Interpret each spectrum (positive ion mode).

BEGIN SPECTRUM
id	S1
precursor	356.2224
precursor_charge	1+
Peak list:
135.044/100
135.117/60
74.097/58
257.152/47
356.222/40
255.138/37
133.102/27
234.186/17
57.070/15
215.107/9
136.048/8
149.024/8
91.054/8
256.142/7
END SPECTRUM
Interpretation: Ion formula C22H30NO3+; adduct and structure open. (p = 1.00). It comes off at 5.4 min.
Peak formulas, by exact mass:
- 57.070 C4H9+
- 74.097 C4H12N+
- 91.054 C7H7+
- 133.102 C10H13+
- 135.044 C8H7O2+
- 135.117 C10H15+
- 149.024 C8H5O3+
- 215.107 C14H15O2+
- 234.186 C15H24NO+
- 255.138 C17H19O2+
- 356.222 C22H30NO3+ precursor

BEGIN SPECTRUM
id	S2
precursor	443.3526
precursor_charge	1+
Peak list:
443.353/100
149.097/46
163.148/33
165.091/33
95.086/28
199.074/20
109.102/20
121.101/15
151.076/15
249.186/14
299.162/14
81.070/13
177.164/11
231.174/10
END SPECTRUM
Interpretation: C29H47O3+; most likely C29H46O3 as [M+H]+. No structure assigned. (p = 0.83). It comes off at 5.6 min.
Peak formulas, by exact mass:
- 81.070 C6H9+
- 95.086 C7H11+
- 109.102 C8H13+
- 121.101 C9H13+
- 149.097 C10H13O+
- 151.076 C9H11O2+
- 163.148 C12H19+
- 165.091 C10H13O2+
- 177.164 C13H21+
- 231.174 C16H23O+
- 249.186 C16H25O2+
- 443.353 C29H47O3+ precursor

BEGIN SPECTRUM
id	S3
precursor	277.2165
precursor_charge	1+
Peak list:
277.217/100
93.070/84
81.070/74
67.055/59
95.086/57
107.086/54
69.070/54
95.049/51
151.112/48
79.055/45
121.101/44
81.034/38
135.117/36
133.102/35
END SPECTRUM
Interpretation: Ion formula C18H29O2+; adduct and structure open. (p = 1.00). It comes off at 5.6 min.
Peak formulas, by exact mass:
- 67.055 C5H7+
- 69.070 C5H9+
- 79.055 C6H7+
- 81.034 C5H5O+
- 81.070 C6H9+
- 93.070 C7H9+
- 95.049 C6H7O+
- 95.086 C7H11+
- 107.086 C8H11+
- 121.101 C9H13+
- 133.102 C10H13+
- 135.117 C10H15+
- 151.112 C10H15O+
- 277.217 C18H29O2+ precursor

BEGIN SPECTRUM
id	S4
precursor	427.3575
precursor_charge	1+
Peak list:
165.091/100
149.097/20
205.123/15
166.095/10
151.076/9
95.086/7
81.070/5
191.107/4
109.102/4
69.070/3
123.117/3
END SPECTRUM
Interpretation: Ion formula C29H47O2+; adduct and structure open. (p = 1.00). It comes off at 5.9 min.
Peak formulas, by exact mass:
- 81.070 C6H9+
- 95.086 C7H11+
- 149.097 C10H13O+
- 151.076 C9H11O2+
- 165.091 C10H13O2+
- 205.123 C13H17O2+
Candidates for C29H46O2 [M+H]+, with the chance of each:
- CC(C)=CCCC(C)=CCCC(C)CCCC1(C)CCc2c(C)c(O)c(C)c(C)c2O1 (0.46)
- CC(C)=CCCC(C)=CCCC(C)=CCCC(C)CCc1c(C)c(O)c(C)c(C)c1O (0.06)
- something else (0.48)

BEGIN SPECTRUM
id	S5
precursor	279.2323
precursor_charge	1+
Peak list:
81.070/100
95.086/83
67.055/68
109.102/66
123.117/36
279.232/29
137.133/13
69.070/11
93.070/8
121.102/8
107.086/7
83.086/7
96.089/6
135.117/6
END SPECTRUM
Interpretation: Ion formula C18H31O2+; adduct and structure open. (p = 1.00). It comes off at 6.3 min.
Peak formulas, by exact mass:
- 67.055 C5H7+
- 69.070 C5H9+
- 81.070 C6H9+
- 83.086 C6H11+
- 93.070 C7H9+
- 95.086 C7H11+
- 107.086 C8H11+
- 109.102 C8H13+
- 121.102 C9H13+
- 123.117 C9H15+
- 135.117 C10H15+
- 137.133 C10H17+
- 279.232 C18H31O2+ precursor

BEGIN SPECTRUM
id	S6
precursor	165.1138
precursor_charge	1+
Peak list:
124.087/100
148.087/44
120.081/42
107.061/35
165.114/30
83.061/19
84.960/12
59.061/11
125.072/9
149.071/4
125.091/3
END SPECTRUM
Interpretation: Ion formula C8H13N4+; adduct and structure open. (p = 1.00). It comes off at 6.4 min.
Peak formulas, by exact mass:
- 59.061 C2H7N2+
- 83.061 C4H7N2+
- 107.061 C6H7N2+
- 124.087 C6H10N3+
- 148.087 C8H10N3+
- 165.114 C8H13N4+ precursor

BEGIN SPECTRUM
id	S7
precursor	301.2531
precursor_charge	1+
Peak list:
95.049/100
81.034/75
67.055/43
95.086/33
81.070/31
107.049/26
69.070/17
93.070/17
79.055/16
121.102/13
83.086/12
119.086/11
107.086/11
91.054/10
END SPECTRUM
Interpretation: Ion formula C21H33O+; adduct and structure open. (p = 0.99). It comes off at 6.5 min.
Peak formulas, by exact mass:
- 67.055 C5H7+
- 69.070 C5H9+
- 79.055 C6H7+
- 81.034 C5H5O+
- 81.070 C6H9+
- 83.086 C6H11+
- 91.054 C7H7+
- 93.070 C7H9+
- 95.049 C6H7O+
- 95.086 C7H11+
- 107.049 C7H7O+
- 107.086 C8H11+
- 119.086 C9H11+
- 121.102 C9H13+
Candidates, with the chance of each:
- 2-[(1E,8Z,11Z)-heptadeca-1,8,11-trienyl]furan, CCCCCC=CCC=CCCCCCC=Cc1ccco1 as [M+H]+ (0.44)
- 1,4-Epoxy-16-hydroxyheneicos-1,3,12,14-tetraene, CCCCCC(O)C=CC=CCCCCCCCc1ccco1 as [M+H-H2O]+ (0.09)
- something else (0.47)

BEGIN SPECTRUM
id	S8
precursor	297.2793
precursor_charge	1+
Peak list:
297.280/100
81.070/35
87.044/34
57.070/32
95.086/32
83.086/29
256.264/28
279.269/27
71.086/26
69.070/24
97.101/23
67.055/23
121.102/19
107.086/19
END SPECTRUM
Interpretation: Ion formula C19H37O2+; adduct and structure open. (p = 1.00). It comes off at 6.5 min.
Peak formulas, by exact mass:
- 57.070 C4H9+
- 67.055 C5H7+
- 69.070 C5H9+
- 71.086 C5H11+
- 81.070 C6H9+
- 83.086 C6H11+
- 87.044 C4H7O2+
- 95.086 C7H11+
- 97.101 C7H13+
- 107.086 C8H11+
- 121.102 C9H13+
- 279.269 C19H35O+
- 297.280 C19H37O2+ precursor

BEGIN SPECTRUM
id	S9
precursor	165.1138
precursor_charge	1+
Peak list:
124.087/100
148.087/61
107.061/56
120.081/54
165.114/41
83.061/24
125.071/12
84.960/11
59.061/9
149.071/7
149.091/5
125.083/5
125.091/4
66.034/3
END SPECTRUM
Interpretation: Ion formula C8H13N4+; adduct and structure open. (p = 1.00). It comes off at 6.6 min.
Peak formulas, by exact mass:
- 59.061 C2H7N2+
- 83.061 C4H7N2+
- 107.061 C6H7N2+
- 124.087 C6H10N3+
- 125.083 C5H9N4+
- 148.087 C8H10N3+
- 165.114 C8H13N4+ precursor

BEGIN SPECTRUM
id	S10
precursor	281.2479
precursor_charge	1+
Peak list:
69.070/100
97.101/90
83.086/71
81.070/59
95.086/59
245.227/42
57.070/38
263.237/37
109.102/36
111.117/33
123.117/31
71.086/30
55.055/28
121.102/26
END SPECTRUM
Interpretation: Ion formula C18H33O2+; adduct and structure open. Likely class: Fatty Acyls. (p = 1.00). It comes off at 6.7 min.
Peak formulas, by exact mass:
- 55.055 C4H7+
- 57.070 C4H9+
- 69.070 C5H9+
- 71.086 C5H11+
- 81.070 C6H9+
- 83.086 C6H11+
- 95.086 C7H11+
- 97.101 C7H13+
- 109.102 C8H13+
- 111.117 C8H15+
- 121.102 C9H13+
- 123.117 C9H15+
- 245.227 C18H29+
- 263.237 C18H31O+

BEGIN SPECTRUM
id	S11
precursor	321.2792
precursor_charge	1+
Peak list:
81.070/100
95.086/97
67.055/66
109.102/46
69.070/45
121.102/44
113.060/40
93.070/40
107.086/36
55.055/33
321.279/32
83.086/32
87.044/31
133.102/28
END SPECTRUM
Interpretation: Ion formula C21H37O2+; adduct and structure open. (p = 1.00). It comes off at 6.7 min.
Peak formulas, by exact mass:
- 55.055 C4H7+
- 67.055 C5H7+
- 69.070 C5H9+
- 81.070 C6H9+
- 83.086 C6H11+
- 87.044 C4H7O2+
- 93.070 C7H9+
- 95.086 C7H11+
- 107.086 C8H11+
- 109.102 C8H13+
- 113.060 C6H9O2+
- 121.102 C9H13+
- 133.102 C10H13+
- 321.279 C21H37O2+ precursor

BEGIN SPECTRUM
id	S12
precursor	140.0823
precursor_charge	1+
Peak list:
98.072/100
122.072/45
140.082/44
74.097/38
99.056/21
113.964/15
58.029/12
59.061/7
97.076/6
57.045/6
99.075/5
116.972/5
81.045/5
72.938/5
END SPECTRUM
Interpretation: C6H10N3O+; most likely C6H9N3O as [M+H]+. No structure assigned. (p = 0.90). It comes off at 6.7 min.
Peak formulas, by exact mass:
- 57.045 C2H5N2+
- 58.029 C2H4NO+
- 59.061 C2H7N2+
- 81.045 C4H5N2+
- 97.076 C5H9N2+
- 98.072 C4H8N3+
- 99.056 C4H7N2O+
- 122.072 C6H8N3+
- 140.082 C6H10N3O+ precursor

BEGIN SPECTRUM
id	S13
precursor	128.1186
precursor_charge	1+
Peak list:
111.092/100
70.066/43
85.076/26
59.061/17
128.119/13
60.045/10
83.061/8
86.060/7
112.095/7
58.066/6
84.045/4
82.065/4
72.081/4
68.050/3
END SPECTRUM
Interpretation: Ion formula C6H14N3+; adduct and structure open. (p = 1.00). It comes off at 6.8 min.
Peak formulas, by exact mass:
- 58.066 C3H8N+
- 59.061 C2H7N2+
- 70.066 C4H8N+
- 83.061 C4H7N2+
- 85.076 C4H9N2+
- 111.092 C6H11N2+
- 128.119 C6H14N3+ precursor
Candidates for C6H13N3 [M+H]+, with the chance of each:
- 2-(2-methyl-4,5-dihydroimidazol-1-yl)ethanamine, CC1=NCCN1CCN (0.10)
- something else (0.90)

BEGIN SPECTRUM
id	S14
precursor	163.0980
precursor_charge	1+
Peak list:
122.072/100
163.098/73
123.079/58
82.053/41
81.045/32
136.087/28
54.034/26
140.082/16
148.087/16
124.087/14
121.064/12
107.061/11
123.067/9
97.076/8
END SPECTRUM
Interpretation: Ion formula C8H11N4+; adduct and structure open. (p = 1.00). It comes off at 6.8 min.
Peak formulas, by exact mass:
- 54.034 C3H4N+
- 81.045 C4H5N2+
- 97.076 C5H9N2+
- 107.061 C6H7N2+
- 121.064 C6H7N3+•
- 122.072 C6H8N3+
- 123.067 C5H7N4+
- 123.079 C6H9N3+•
- 124.087 C6H10N3+
- 136.087 C7H10N3+
- 163.098 C8H11N4+ precursor

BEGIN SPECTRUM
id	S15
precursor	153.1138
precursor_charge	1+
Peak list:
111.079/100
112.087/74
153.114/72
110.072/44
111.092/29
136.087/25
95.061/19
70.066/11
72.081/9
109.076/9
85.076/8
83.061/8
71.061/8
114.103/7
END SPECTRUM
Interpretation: Ion formula C7H13N4+; adduct and structure open. (p = 1.00). It comes off at 6.8 min.
Peak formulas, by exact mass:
- 70.066 C4H8N+
- 71.061 C3H7N2+
- 72.081 C4H10N+
- 83.061 C4H7N2+
- 85.076 C4H9N2+
- 95.061 C5H7N2+
- 109.076 C6H9N2+
- 110.072 C5H8N3+
- 111.092 C6H11N2+
- 112.087 C5H10N3+
- 114.103 C5H12N3+
- 136.087 C7H10N3+
- 153.114 C7H13N4+ precursor

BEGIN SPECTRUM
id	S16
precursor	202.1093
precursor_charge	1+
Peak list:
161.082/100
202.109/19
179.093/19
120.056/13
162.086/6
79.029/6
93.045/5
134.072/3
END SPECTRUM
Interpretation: Ion formula C10H12N5+; adduct and structure open. (p = 0.99). It comes off at 6.8 min.
Peak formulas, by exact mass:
- 79.029 C4H3N2+
- 93.045 C5H5N2+
- 120.056 C6H6N3+
- 161.082 C8H9N4+
- 202.109 C10H12N5+ precursor

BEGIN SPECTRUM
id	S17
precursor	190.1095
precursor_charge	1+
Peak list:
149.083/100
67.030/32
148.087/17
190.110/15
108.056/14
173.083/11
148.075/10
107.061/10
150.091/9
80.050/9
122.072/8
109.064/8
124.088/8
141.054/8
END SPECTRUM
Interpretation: Ion formula C9H12N5+; adduct and structure open. (p = 0.99). It comes off at 6.8 min.
Peak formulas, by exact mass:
- 67.030 C3H3N2+
- 80.050 C5H6N+
- 107.061 C6H7N2+
- 108.056 C5H6N3+
- 122.072 C6H8N3+
- 124.088 C6H10N3+
- 148.075 C7H8N4+•
- 148.087 C8H10N3+
- 149.083 C7H9N4+
- 173.083 C9H9N4+
- 190.110 C9H12N5+ precursor

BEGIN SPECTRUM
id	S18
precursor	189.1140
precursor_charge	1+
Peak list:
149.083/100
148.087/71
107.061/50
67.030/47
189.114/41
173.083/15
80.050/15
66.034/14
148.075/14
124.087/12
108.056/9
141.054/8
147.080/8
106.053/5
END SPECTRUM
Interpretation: Ion formula probably C10H13N4+. (p = 0.69). It comes off at 6.8 min.
Peak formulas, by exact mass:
- 66.034 C4H4N+
- 67.030 C3H3N2+
- 80.050 C5H6N+
- 107.061 C6H7N2+
- 108.056 C5H6N3+
- 124.087 C6H10N3+
- 148.075 C7H8N4+•
- 148.087 C8H10N3+
- 149.083 C7H9N4+
- 173.083 C9H9N4+
- 189.114 C10H13N4+ precursor

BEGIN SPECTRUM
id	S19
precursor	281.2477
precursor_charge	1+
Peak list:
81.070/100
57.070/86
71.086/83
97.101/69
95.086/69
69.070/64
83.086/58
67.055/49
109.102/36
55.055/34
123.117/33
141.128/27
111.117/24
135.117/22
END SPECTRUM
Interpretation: Ion formula C18H33O2+; adduct and structure open. Likely class: Fatty Acyls. (p = 1.00). It comes off at 6.8 min.
Peak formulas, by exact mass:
- 55.055 C4H7+
- 57.070 C4H9+
- 67.055 C5H7+
- 69.070 C5H9+
- 71.086 C5H11+
- 81.070 C6H9+
- 83.086 C6H11+
- 95.086 C7H11+
- 97.101 C7H13+
- 109.102 C8H13+
- 111.117 C8H15+
- 123.117 C9H15+
- 135.117 C10H15+
- 141.128 C9H17O+

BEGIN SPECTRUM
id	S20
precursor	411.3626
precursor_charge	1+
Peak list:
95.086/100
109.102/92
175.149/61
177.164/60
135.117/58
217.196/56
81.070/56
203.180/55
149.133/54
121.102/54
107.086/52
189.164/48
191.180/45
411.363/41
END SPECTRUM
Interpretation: Level 3: related to the [M+H-H2O]+ ion of Beta-Boswellic acid, CC1CCC2(C)CCC3(C)C(=CCC4C5(C)CCC(O)C(C)(C(=O)O)C5CCC43C)C2C1C, with -CO (-27.9949 Da). That gives C29H47O+. The formula is firmer than the structure. It comes off at 6.9 min.
Peak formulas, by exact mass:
- 81.070 C6H9+
- 95.086 C7H11+
- 107.086 C8H11+
- 109.102 C8H13+
- 121.102 C9H13+
- 135.117 C10H15+
- 149.133 C11H17+
- 175.149 C13H19+
- 177.164 C13H21+
- 189.164 C14H21+
- 191.180 C14H23+
- 203.180 C15H23+
- 217.196 C16H25+
- 411.363 C29H47O+ precursor

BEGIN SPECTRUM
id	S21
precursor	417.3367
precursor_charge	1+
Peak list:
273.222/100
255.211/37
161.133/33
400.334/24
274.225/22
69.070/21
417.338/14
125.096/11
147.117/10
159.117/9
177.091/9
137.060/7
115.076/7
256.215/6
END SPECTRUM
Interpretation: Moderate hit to Tigogenin, C1CC2C(CCC3CC(O)CCC32C)C2CC3OC4(CCC(C)CO4)C(C)C3C12C; C27H44O3 as [M+H]+. The formula is firmer than the structure. It comes off at 6.9 min.
Peak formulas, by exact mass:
- 69.070 C5H9+
- 115.076 C6H11O2+
- 125.096 C8H13O+
- 147.117 C11H15+
- 159.117 C12H15+
- 161.133 C12H17+
- 255.211 C19H27+
- 273.222 C19H29O+
- 417.338 C27H45O3+ precursor

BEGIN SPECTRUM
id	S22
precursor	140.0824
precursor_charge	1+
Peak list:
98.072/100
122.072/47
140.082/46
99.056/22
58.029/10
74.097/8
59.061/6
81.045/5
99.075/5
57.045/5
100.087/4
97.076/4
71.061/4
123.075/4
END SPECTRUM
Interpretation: C6H10N3O+; most likely C6H9N3O as [M+H]+. No structure assigned. (p = 0.84). It comes off at 6.9 min.
Peak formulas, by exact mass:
- 57.045 C2H5N2+
- 58.029 C2H4NO+
- 59.061 C2H7N2+
- 71.061 C3H7N2+
- 81.045 C4H5N2+
- 97.076 C5H9N2+
- 98.072 C4H8N3+
- 99.056 C4H7N2O+
- 122.072 C6H8N3+
- 140.082 C6H10N3O+ precursor

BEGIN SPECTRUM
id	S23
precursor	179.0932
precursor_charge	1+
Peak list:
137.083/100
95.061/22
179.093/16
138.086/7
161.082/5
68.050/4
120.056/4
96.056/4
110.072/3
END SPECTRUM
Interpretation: Ion formula C8H11N4O+; adduct and structure open. (p = 1.00). It comes off at 6.9 min.
Peak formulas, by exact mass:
- 68.050 C4H6N+
- 95.061 C5H7N2+
- 96.056 C4H6N3+
- 120.056 C6H6N3+
- 137.083 C6H9N4+
- 161.082 C8H9N4+
- 179.093 C8H11N4O+ precursor

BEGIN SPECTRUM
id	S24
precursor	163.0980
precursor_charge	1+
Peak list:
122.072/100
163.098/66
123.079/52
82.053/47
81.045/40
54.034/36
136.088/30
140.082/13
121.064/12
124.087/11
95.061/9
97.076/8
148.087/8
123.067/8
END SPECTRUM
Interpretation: Ion formula C8H11N4+; adduct and structure open. (p = 1.00). It comes off at 7.0 min.
Peak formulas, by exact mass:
- 54.034 C3H4N+
- 81.045 C4H5N2+
- 95.061 C5H7N2+
- 97.076 C5H9N2+
- 121.064 C6H7N3+•
- 122.072 C6H8N3+
- 123.067 C5H7N4+
- 123.079 C6H9N3+•
- 124.087 C6H10N3+
- 136.088 C7H10N3+
- 163.098 C8H11N4+ precursor

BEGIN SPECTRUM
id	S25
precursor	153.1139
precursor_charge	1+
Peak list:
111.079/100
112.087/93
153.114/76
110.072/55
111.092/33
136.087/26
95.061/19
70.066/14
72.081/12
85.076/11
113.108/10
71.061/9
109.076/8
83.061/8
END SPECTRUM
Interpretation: Ion formula C7H13N4+; adduct and structure open. (p = 1.00). It comes off at 7.0 min.
Peak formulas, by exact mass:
- 70.066 C4H8N+
- 71.061 C3H7N2+
- 72.081 C4H10N+
- 83.061 C4H7N2+
- 85.076 C4H9N2+
- 95.061 C5H7N2+
- 109.076 C6H9N2+
- 110.072 C5H8N3+
- 111.092 C6H11N2+
- 112.087 C5H10N3+
- 113.108 C6H13N2+
- 136.087 C7H10N3+
- 153.114 C7H13N4+ precursor

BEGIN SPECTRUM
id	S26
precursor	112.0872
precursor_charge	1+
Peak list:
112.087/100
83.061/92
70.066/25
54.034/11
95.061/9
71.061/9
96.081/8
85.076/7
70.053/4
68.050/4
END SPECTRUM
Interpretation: Ion formula C5H10N3+; adduct and structure open. (p = 1.00). It comes off at 7.0 min.
Peak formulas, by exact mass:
- 54.034 C3H4N+
- 70.066 C4H8N+
- 71.061 C3H7N2+
- 83.061 C4H7N2+
- 85.076 C4H9N2+
- 95.061 C5H7N2+
- 112.087 C5H10N3+ precursor

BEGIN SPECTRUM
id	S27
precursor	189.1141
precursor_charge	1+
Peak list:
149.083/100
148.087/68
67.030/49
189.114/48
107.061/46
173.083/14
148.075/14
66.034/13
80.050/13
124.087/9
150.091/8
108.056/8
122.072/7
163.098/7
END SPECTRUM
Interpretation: Ion formula probably C10H13N4+. (p = 0.69). It comes off at 7.0 min.
Peak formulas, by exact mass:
- 66.034 C4H4N+
- 67.030 C3H3N2+
- 80.050 C5H6N+
- 107.061 C6H7N2+
- 108.056 C5H6N3+
- 122.072 C6H8N3+
- 124.087 C6H10N3+
- 148.075 C7H8N4+•
- 148.087 C8H10N3+
- 149.083 C7H9N4+
- 163.098 C8H11N4+
- 173.083 C9H9N4+
- 189.114 C10H13N4+ precursor

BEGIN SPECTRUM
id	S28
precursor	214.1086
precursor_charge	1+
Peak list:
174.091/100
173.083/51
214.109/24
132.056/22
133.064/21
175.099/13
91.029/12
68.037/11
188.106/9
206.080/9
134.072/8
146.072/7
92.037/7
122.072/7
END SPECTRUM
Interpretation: Ion formula C11H12N5+; adduct and structure open. (p = 0.96). It comes off at 7.1 min.
Peak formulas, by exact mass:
- 91.029 C5H3N2+
- 122.072 C6H8N3+
- 132.056 C7H6N3+
- 133.064 C7H7N3+•
- 134.072 C7H8N3+
- 146.072 C8H8N3+
- 173.083 C9H9N4+
- 174.091 C9H10N4+•
- 175.099 C9H11N4+
- 214.109 C11H12N5+ precursor

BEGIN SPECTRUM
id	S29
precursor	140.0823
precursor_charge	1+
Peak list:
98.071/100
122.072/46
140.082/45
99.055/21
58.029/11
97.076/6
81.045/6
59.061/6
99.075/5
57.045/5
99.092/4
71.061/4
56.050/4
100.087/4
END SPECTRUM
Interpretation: C6H10N3O+; most likely C6H9N3O as [M+H]+. No structure assigned. Likely class: Organonitrogen compounds. (p = 0.95). It comes off at 7.1 min.
Peak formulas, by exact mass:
- 56.050 C3H6N+
- 57.045 C2H5N2+
- 58.029 C2H4NO+
- 59.061 C2H7N2+
- 71.061 C3H7N2+
- 81.045 C4H5N2+
- 97.076 C5H9N2+
- 98.071 C4H8N3+
- 99.055 C4H7N2O+
- 122.072 C6H8N3+
- 140.082 C6H10N3O+ precursor

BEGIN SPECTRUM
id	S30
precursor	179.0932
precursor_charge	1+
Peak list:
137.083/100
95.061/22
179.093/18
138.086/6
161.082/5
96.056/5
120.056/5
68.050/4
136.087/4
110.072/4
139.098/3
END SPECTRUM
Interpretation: Ion formula C8H11N4O+; adduct and structure open. (p = 0.96). It comes off at 7.1 min.
Peak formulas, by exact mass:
- 95.061 C5H7N2+
- 96.056 C4H6N3+
- 120.056 C6H6N3+
- 137.083 C6H9N4+
- 161.082 C8H9N4+
- 179.093 C8H11N4O+ precursor

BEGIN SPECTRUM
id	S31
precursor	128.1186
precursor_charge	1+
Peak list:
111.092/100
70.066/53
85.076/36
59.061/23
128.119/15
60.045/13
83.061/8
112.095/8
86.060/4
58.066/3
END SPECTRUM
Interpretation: Ion formula C6H14N3+; adduct and structure open. (p = 1.00). It comes off at 7.1 min.
Peak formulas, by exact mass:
- 59.061 C2H7N2+
- 70.066 C4H8N+
- 83.061 C4H7N2+
- 85.076 C4H9N2+
- 111.092 C6H11N2+
- 128.119 C6H14N3+ precursor
Candidates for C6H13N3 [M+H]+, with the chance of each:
- 2-(2-methyl-4,5-dihydroimidazol-1-yl)ethanamine, CC1=NCCN1CCN (0.10)
- something else (0.90)

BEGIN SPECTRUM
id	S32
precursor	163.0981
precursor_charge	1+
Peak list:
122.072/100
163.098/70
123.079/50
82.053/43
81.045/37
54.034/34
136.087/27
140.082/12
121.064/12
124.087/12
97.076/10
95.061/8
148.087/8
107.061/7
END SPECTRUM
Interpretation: Ion formula C8H11N4+; adduct and structure open. (p = 1.00). It comes off at 7.1 min.
Peak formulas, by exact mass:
- 54.034 C3H4N+
- 81.045 C4H5N2+
- 95.061 C5H7N2+
- 97.076 C5H9N2+
- 107.061 C6H7N2+
- 121.064 C6H7N3+•
- 122.072 C6H8N3+
- 123.079 C6H9N3+•
- 124.087 C6H10N3+
- 136.087 C7H10N3+
- 163.098 C8H11N4+ precursor

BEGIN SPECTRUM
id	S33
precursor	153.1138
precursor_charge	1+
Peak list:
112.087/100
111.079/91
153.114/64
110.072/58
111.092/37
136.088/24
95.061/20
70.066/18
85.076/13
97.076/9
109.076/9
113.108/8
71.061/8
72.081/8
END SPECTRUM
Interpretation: Ion formula C7H13N4+; adduct and structure open. (p = 0.98). It comes off at 7.1 min.
Peak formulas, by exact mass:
- 70.066 C4H8N+
- 71.061 C3H7N2+
- 72.081 C4H10N+
- 85.076 C4H9N2+
- 95.061 C5H7N2+
- 97.076 C5H9N2+
- 109.076 C6H9N2+
- 110.072 C5H8N3+
- 111.092 C6H11N2+
- 112.087 C5H10N3+
- 113.108 C6H13N2+
- 136.088 C7H10N3+
- 153.114 C7H13N4+ precursor

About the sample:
Organism or sample type: Homo sapiens
Mass spectrometer: Q Exactive
Sample metadata: extract: methanol-water (1:1); method: Q Exactive, C18 reverse phase, positive mode; material: feces; material form: lyophilized; treatment: vegan diet
Project: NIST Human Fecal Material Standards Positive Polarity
